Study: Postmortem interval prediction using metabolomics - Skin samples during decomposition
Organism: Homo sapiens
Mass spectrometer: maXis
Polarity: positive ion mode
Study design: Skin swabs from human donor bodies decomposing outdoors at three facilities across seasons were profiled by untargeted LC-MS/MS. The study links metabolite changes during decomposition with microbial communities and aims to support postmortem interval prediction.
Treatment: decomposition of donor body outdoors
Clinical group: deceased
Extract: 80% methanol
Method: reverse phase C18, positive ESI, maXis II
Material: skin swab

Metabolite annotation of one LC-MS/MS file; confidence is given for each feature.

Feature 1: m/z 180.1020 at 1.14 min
93.070 1
105.028 1
105.071 32 C8H9+ (loss of C2H5NO2)
106.071 1
123.017 1
134.096 3 C9H12N+ (loss of CH2O2)
145.044 2
160.095 1
161.067 3
180.101 100 precursor
Call: C10H14NO2+; most likely C10H13NO2 as [M+H]+. No structure assigned. Estimated probability 0.97.
Candidates for C10H13NO2 [M+H]+, with the chance of each: 2-(2-phenylethylamino)acetic acid, O=C(O)CNCCc1ccccc1 46% | not listed 54%

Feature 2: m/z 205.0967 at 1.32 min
95.087 10 C7H11+
105.027 11
146.061 11 C9H8NO+ (loss of C2H5NO)
159.087 9
160.068 14
161.020 4
161.072 11 C9H9N2O+ (loss of C2H4O)
180.165 3
181.041 11
187.017 8
188.044 27
188.069 100 C11H10NO2+ (loss of NH3)
189.068 9 C10H9N2O2+ (loss of CH4)
Call: C11H13N2O2+; most likely C11H12N2O2 as [M+H]+. No structure assigned. Estimated probability 0.90.
Candidates for C11H12N2O2 [M+H]+, with the chance of each: 2-(1H-indol-3-ylmethylamino)acetic acid, O=C(O)CNCc1c[nH]c2ccccc12 10% | Tryptophan, NC(Cc1c[nH]c2ccccc12)C(=O)O 3% | not listed 87%

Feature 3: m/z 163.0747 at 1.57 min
100.110 10
105.011 10
105.034 64 C7H5O+ (loss of C3H6O)
106.041 11
123.080 12
128.080 12
163.075 100 precursor
Call: Composition C10H11O2+; not identified further. Possibly formed in the source. Estimated probability 0.99.

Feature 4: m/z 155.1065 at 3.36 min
83.076 3
85.066 3
91.057 3
94.075 3
95.086 7 C7H11+ (loss of C2H4O2)
109.101 100 C8H13+ (loss of CH2O2)
110.105 8
111.082 4
119.083 6
137.058 2
137.094 6 C9H13O+ (loss of H2O)
155.109 12
Call: C9H15O2+; most likely C9H14O2 as [M+H]+. No structure assigned. Estimated probability 0.95.
Candidates for C9H14O2 [M+H]+, with the chance of each: 2-nonen-4-olide, CCCCCC1C=CC(=O)O1 43% | 2-butan-2-yl-2,3-dihydropyran-6-one, CCC(C)C1CC=CC(=O)O1 5% | 2-butyl-3-methyl-2H-furan-5-one, CCCCC1OC(=O)C=C1C 3% | not listed 49%

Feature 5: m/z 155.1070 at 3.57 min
85.030 5 C4H5O2+ (loss of C5H10)
91.054 4 C7H7+ (loss of C2H8O2)
93.052 2
93.067 6
95.086 40 C7H11+ (loss of C2H4O2)
96.092 6
99.040 3
99.075 3
101.061 6 C5H9O2+ (loss of C4H6)
109.068 3
109.102 38 C8H13+ (loss of CH2O2)
111.060 3
119.084 5
120.085 5
127.113 8 C8H15O+ (loss of CO)
137.097 23 C9H13O+ (loss of H2O)
138.105 2
155.107 100 precursor
Call: C9H15O2+; most likely C9H14O2 as [M+H]+. No structure assigned. Likely class: Lactones. Estimated probability 0.96.
Candidates for C9H14O2 [M+H]+, with the chance of each: Octahydrocoumarin, trans-(-)-, O=C1CCC2CCCCC2O1 33% | 5-pent-1-enyloxolan-2-one, CCCC=CC1CCC(=O)O1 18% | 5-(3-methylbut-1-enyl)oxolan-2-one, CC(C)C=CC1CCC(=O)O1 5% | 5-(2,2-dimethylcyclopropyl)oxolan-2-one, CC1(C)CC1C1CCC(=O)O1 3% | not listed 41%

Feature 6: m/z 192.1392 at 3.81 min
105.026 1
105.071 23 C8H9+ (loss of C4H9NO)
106.072 2
122.097 21 C8H12N+ (loss of C4H6O)
123.100 2
192.138 100 precursor
Call: C12H18NO+; most likely C12H17NO as [M+H]+. No structure assigned. Estimated probability 0.99.
Candidates for C12H17NO [M+H]+, with the chance of each: N-Phenethylisobutyramide, CC(C)C(=O)NCCc1ccccc1 24% | C4 0 N-Acyl 2-phenylethylamine, CCCC(=O)NCCc1ccccc1 13% | not listed 63%

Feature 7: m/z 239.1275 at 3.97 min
105.034 24 C7H5O+
163.076 100 C10H11O2+ (loss of C3H8O2)
164.078 10
Call: C13H19O4+; most likely C13H18O4 as [M+H]+. No structure assigned. Likely class: Benzene and substituted derivatives. Estimated probability 1.00.
Candidates for C13H18O4 [M+H]+, with the chance of each: 1-(2-hydroxypropoxy)propan-2-yl benzoate, CC(O)COCC(C)OC(=O)c1ccccc1 30% | 3-(3-hydroxypropoxy)propyl benzoate, O=C(OCCCOCCCO)c1ccccc1 12% | 2-(2-hydroxypropoxy)propyl benzoate, CC(O)COC(C)COC(=O)c1ccccc1 6% | 1-(1-hydroxypropan-2-yloxy)propan-2-yl benzoate, CC(CO)OCC(C)OC(=O)c1ccccc1 6% | 2-(1-hydroxypropan-2-yloxy)propyl benzoate, CC(CO)OC(C)COC(=O)c1ccccc1 3% | not listed 43%

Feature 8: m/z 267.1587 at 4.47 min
95.089 8
97.104 8
105.063 8
107.048 7 C7H7O+
133.106 9
177.128 12 C12H17O+ (loss of C3H6O3)
185.134 7 C14H17+ (loss of CH6O4)
187.112 10 C13H15O+ (loss of C2H8O3)
203.144 11 C14H19O+ (loss of CH2O2 + H2O)
205.120 12 C13H17O2+ (loss of C2H6O2)
221.153 6 C14H21O2+ (loss of CH2O2)
223.139 10
231.136 15 C15H19O2+ (loss of 2 H2O)
241.143 21 C13H21O4+ (loss of C2H2)
249.147 56 C15H21O3+ (loss of H2O)
250.144 10
251.200 14
267.158 100 precursor
Call: Composition C15H23O4+; not identified further. Estimated probability 0.99.

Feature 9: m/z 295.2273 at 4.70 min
95.086 3
99.081 9 C6H11O+
123.116 5 C9H15+
151.112 11 C10H15O+
161.134 6 C12H17+
163.111 10 C11H15O+
175.095 10
179.142 10 C12H19O+
189.110 4
209.116 4
221.149 3
259.205 14 C18H27O+ (loss of 2 H2O)
276.197 3
277.216 100 C18H29O2+ (loss of H2O)
278.222 16
279.231 4
293.217 4
295.229 19 precursor
Call: Composition C18H31O3+; not identified further. Estimated probability 1.00.

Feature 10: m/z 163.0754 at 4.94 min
79.050 10
105.032 75 C7H5O+ (loss of C3H6O)
106.007 8
106.040 19
147.006 3
163.075 100 precursor
Call: C10H11O2+; most likely C10H10O2 as [M+H]+. No structure assigned. Estimated probability 0.90.
Candidates for C10H10O2 [M+H]+, with the chance of each: Allyl benzoate, C=CCOC(=O)c1ccccc1 16% | Benzoylacetone, CC(=O)CC(=O)c1ccccc1 16% | 1-(7-methoxycyclohepta-1,3,4,6-tetraen-1-yl)ethanone, COC1=CC=C=CC=C1C(C)=O 16% | not listed 52%

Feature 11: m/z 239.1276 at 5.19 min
105.033 27 C7H5O+
106.039 5
109.105 3
117.092 9 C6H13O2+
118.081 2
133.091 3
147.115 4 C11H15+ (loss of C2H4O4)
163.076 100 C10H11O2+ (loss of C3H8O2)
164.078 7
175.148 3
179.106 3
203.096 3
212.187 3
212.208 2
221.093 3
221.157 2
223.162 4
239.128 8 precursor
Call: C13H19O4+; most likely C13H18O4 as [M+H]+. No structure assigned. Likely class: Benzene and substituted derivatives. Estimated probability 0.96.
Candidates for C13H18O4 [M+H]+, with the chance of each: 1-(2-hydroxypropoxy)propan-2-yl benzoate, CC(O)COCC(C)OC(=O)c1ccccc1 30% | 3-(3-hydroxypropoxy)propyl benzoate, O=C(OCCCOCCCO)c1ccccc1 12% | 2-(2-hydroxypropoxy)propyl benzoate, CC(O)COC(C)COC(=O)c1ccccc1 6% | 1-(1-hydroxypropan-2-yloxy)propan-2-yl benzoate, CC(CO)OCC(C)OC(=O)c1ccccc1 6% | 2-(1-hydroxypropan-2-yloxy)propyl benzoate, CC(CO)OC(C)COC(=O)c1ccccc1 3% | not listed 43%

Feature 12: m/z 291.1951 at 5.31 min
99.081 12 C6H11O+
100.085 4
107.041 3
107.082 3
151.113 6 C10H15O+
165.124 3
175.112 22 C12H15O+
177.087 4
177.131 4
179.102 9
193.087 4 C11H13O3+ (loss of C7H14)
193.122 40 C12H17O2+ (loss of C6H10O)
245.192 10 C17H25O+ (loss of CH2O2)
273.186 21 C18H25O2+ (loss of H2O)
274.194 10
275.200 7
289.187 5
291.193 100 precursor
Call: Composition C18H27O3+; not identified further. Estimated probability 0.96.

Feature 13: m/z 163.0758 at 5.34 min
105.011 5
105.033 32 C7H5O+ (loss of C3H6O)
107.067 6
122.097 3
163.076 100 precursor
Call: Composition C10H11O2+; not identified further. Estimated probability 0.99.
Candidates, with the chance of each: Benzoylacetone, CC(=O)CC(=O)c1ccccc1 as [M+H]+ 23% | Allyl benzoate, C=CCOC(=O)c1ccccc1 as [M+H]+ 10% | 3-hydroxypropyl benzoate, O=C(OCCCO)c1ccccc1 as [M+H-H2O]+ 9% | not listed 58%

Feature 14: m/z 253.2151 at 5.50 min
83.088 9
95.085 18 C7H11+
97.100 38 C7H13+
111.115 18 C8H15+
129.089 11 C7H13O2+
133.101 14 C10H13+
135.119 13 C10H15+
149.131 15 C11H17+
151.111 16 C10H15O+
169.122 18 C10H17O2+ (loss of C6H12)
171.141 12
179.144 13 C12H19O+ (loss of C4H10O)
217.163 10
217.195 63 C16H25+ (loss of 2 H2O)
235.204 100 C16H27O+ (loss of H2O)
236.207 16
237.184 16 C15H25O2+ (loss of CH4)
253.211 63
Call: Composition C16H29O2+; not identified further. Estimated probability 0.99.

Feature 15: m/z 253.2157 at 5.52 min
95.084 12 C7H11+
97.103 32 C7H13+
105.070 12 C8H9+
107.086 15 C8H11+
111.116 21 C8H15+
123.118 17 C9H15+
125.133 17 C9H17+
133.102 21 C10H13+
151.112 14 C10H15O+
161.135 13
169.123 11 C10H17O2+ (loss of C6H12)
175.138 12
179.138 13
193.193 19 C14H25+ (loss of C2H4O2)
217.194 54 C16H25+ (loss of 2 H2O)
235.207 100 C16H27O+ (loss of H2O)
236.209 23
253.216 72 precursor
Call: Composition C16H29O2+; not identified further. Estimated probability 0.99.

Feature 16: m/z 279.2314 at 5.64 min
95.087 17 C7H11+
97.103 6
107.084 6
109.100 12 C8H13+
121.102 7 C9H13+
123.118 19 C9H15+
136.124 6
137.106 6
137.133 9 C10H17+
151.149 7 C11H19+
195.138 6 C12H19O2+ (loss of C6H12)
223.169 10 C14H23O2+ (loss of C4H8)
245.225 11
261.223 10 C18H29O+ (loss of H2O)
263.235 18
277.180 5
277.220 6
279.230 100 precursor
Call: Composition C18H31O2+; not identified further. Estimated probability 0.99.

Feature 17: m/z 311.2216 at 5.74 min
95.087 4
109.103 4 C8H13+
133.101 4
151.112 4
193.121 8 C12H17O2+
207.096 7
217.197 4
223.128 4
265.223 4
275.204 15 C18H27O2+ (loss of 2 H2O)
291.199 4
292.201 4
293.136 6
293.211 100 C18H29O3+ (loss of H2O)
294.213 24
295.220 4
309.204 8
311.221 11 precursor
Call: Composition C18H31O4+; not identified further. Estimated probability 0.98.

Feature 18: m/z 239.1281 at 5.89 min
100.075 4
105.032 9 C7H5O+
117.078 6
117.091 6 C6H13O2+
163.011 7
163.076 100 C10H11O2+ (loss of C3H8O2)
164.079 11
165.141 2
237.163 5
239.129 12 precursor
Call: C13H19O4+; most likely C13H18O4 as [M+H]+. No structure assigned. Likely class: Benzene and substituted derivatives. Estimated probability 0.97.
Candidates for C13H18O4 [M+H]+, with the chance of each: 1-(2-hydroxypropoxy)propan-2-yl benzoate, CC(O)COCC(C)OC(=O)c1ccccc1 30% | 3-(3-hydroxypropoxy)propyl benzoate, O=C(OCCCOCCCO)c1ccccc1 12% | 2-(2-hydroxypropoxy)propyl benzoate, CC(O)COC(C)COC(=O)c1ccccc1 6% | 1-(1-hydroxypropan-2-yloxy)propan-2-yl benzoate, CC(CO)OCC(C)OC(=O)c1ccccc1 6% | 2-(1-hydroxypropan-2-yloxy)propyl benzoate, CC(CO)OC(C)COC(=O)c1ccccc1 3% | not listed 43%

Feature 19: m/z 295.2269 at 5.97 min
95.085 10 C7H11+
99.080 6 C6H11O+
135.117 8 C10H15+
161.133 6 C12H17+
163.117 8
171.103 5 C9H15O3+
177.131 5
179.144 10 C12H19O+
189.113 25
195.139 9 C12H19O2+
241.192 8
259.208 10 C18H27O+ (loss of 2 H2O)
276.211 5
277.216 100 C18H29O2+ (loss of H2O)
278.222 21
279.232 7
293.211 14
295.226 48 precursor
Call: Composition C18H31O3+; not identified further. Estimated probability 1.00.

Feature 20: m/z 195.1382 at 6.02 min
81.064 6
95.074 6
95.089 4
96.084 3
97.105 3
107.084 7 C8H11+ (loss of C4H8O2)
108.088 3
117.071 4 C9H9+ (loss of C3H10O2)
122.084 4
123.116 3 C9H15+ (loss of C3H4O2)
133.103 5 C10H13+ (loss of C2H6O2)
135.118 12 C10H15+ (loss of C2H4O2)
136.127 4
149.081 4
149.134 15 C11H17+ (loss of CH2O2)
159.116 10 C12H15+ (loss of 2 H2O)
177.126 14 C12H17O+ (loss of H2O)
195.137 100 precursor
Call: Composition C12H19O2+; not identified further. Estimated probability 0.99.

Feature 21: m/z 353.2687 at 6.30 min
93.070 5 C7H9+
99.081 4 C6H11O+
107.088 5
135.119 15
145.101 5 C11H13+
151.116 5
157.117 5
161.130 5
179.144 49 C12H19O+
237.187 7 C15H25O2+
259.206 9 C18H27O+ (loss of C3H10O3)
277.215 100 C18H29O2+ (loss of C3H8O2)
278.216 22
335.256 89 C21H35O3+ (loss of H2O)
336.263 18
337.273 7
351.252 7
353.269 36 precursor
Call: C21H37O4+; most likely C21H36O4 as [M+H]+. No structure assigned. Estimated probability 0.95.

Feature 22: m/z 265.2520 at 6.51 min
95.084 16 C7H11+
97.094 4
109.081 4
109.100 5 C8H13+
125.097 5 C8H13O+
135.106 5
149.130 4
163.146 5
165.163 8 C12H21+
166.171 5
179.175 6
181.152 5
219.224 4
247.243 30 C18H31+ (loss of H2O)
248.255 7
249.223 4 C17H29O+ (loss of CH4)
249.245 4
265.253 100 precursor
Call: Composition C18H33O+; not identified further. Estimated probability 0.99.

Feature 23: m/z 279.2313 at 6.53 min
81.067 5
91.055 3 C7H7+
93.073 3
95.086 17 C7H11+
109.100 16 C8H13+
123.117 12 C9H15+
127.111 5 C8H15O+
137.132 4 C10H17+
153.128 4 C10H17O+
155.139 3
169.122 29 C10H17O2+
195.137 6 C12H19O2+ (loss of C6H12)
209.129 4
209.149 6
251.231 4
261.220 7 C18H29O+ (loss of H2O)
277.218 8
279.232 100 precursor
Call: Composition C18H31O2+; not identified further. Estimated probability 0.99.

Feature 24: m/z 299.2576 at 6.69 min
83.087 5 C6H11+
95.086 8 C7H11+
97.102 13 C7H13+
109.102 7 C8H13+
111.117 7 C8H15+
123.120 5
125.134 8 C9H17+
139.151 4
141.124 4
175.146 4
179.145 6
245.226 15 C18H29+ (loss of 3 H2O)
253.252 7 C17H33O+ (loss of CH2O2)
263.236 35 C18H31O+ (loss of 2 H2O)
264.233 5
279.232 6
281.247 23 C18H33O2+ (loss of H2O)
299.258 100 precursor
Call: Composition C18H35O3+; not identified further. Estimated probability 1.00.

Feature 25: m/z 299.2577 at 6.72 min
83.086 13 C6H11+
95.086 19 C7H11+
97.101 25 C7H13+
111.116 15 C8H15+
125.130 10
165.129 14
169.124 12 C10H17O2+
179.145 14
183.139 15 C11H19O2+
207.176 10
245.226 27 C18H29+ (loss of 3 H2O)
263.237 45 C18H31O+ (loss of 2 H2O)
264.242 10
279.229 10
280.234 8
281.244 34
282.241 9
299.257 100 precursor
Call: Composition C18H35O3+; not identified further. Estimated probability 0.95.

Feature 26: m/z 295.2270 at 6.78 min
91.055 7 C7H7+
95.086 25 C7H11+
99.082 12 C6H11O+
107.084 9
109.100 12 C8H13+
119.089 14
121.101 9 C9H13+
151.104 11
153.127 8 C10H17O+
179.134 8
189.115 16
195.140 10 C12H19O2+
261.211 8
277.215 100 C18H29O2+ (loss of H2O)
278.216 12
279.233 22
293.216 24
293.247 20
Call: Composition C18H31O3+; not identified further. Estimated probability 0.98.

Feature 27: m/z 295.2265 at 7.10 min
93.068 8
95.088 9
107.085 7 C8H11+
125.100 10
151.114 13 C10H15O+
161.137 9
189.111 19
195.133 13
237.197 7
237.229 9
255.233 9
256.224 7
256.265 33
277.216 100 C18H29O2+ (loss of H2O)
278.214 11
279.228 9
293.212 16
295.228 53 precursor
Call: Composition C18H31O3+; not identified further. Likely class: Fatty Acyls. Estimated probability 0.99.

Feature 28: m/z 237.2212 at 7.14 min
93.070 5 C7H9+
95.075 3
95.093 2
105.034 2
107.088 4
108.092 2
109.102 5 C8H13+
117.090 2
121.103 4 C9H13+
125.099 2
125.136 2
149.124 3
153.112 2
163.075 8
219.173 2
219.210 23 C16H27+ (loss of H2O)
220.204 5
237.221 100 precursor
Call: Composition C16H29O+; not identified further. Estimated probability 0.98.

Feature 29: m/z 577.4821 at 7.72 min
95.087 13 C7H11+
125.095 20 C8H13O+
161.128 16
173.119 22 C9H17O3+
177.126 14 C12H17O+
179.144 22 C12H19O+
189.112 63 C9H17O4+
195.140 26 C12H19O2+
241.197 12 C18H25+
265.253 48 C18H33O+
277.217 100 C18H29O2+
278.219 20
295.162 13
295.225 57 C18H31O3+
296.235 18
405.365 14
459.382 22 C30H51O3+
577.484 16 precursor
Call: Composition C36H65O5+; not identified further. Estimated probability 0.98.
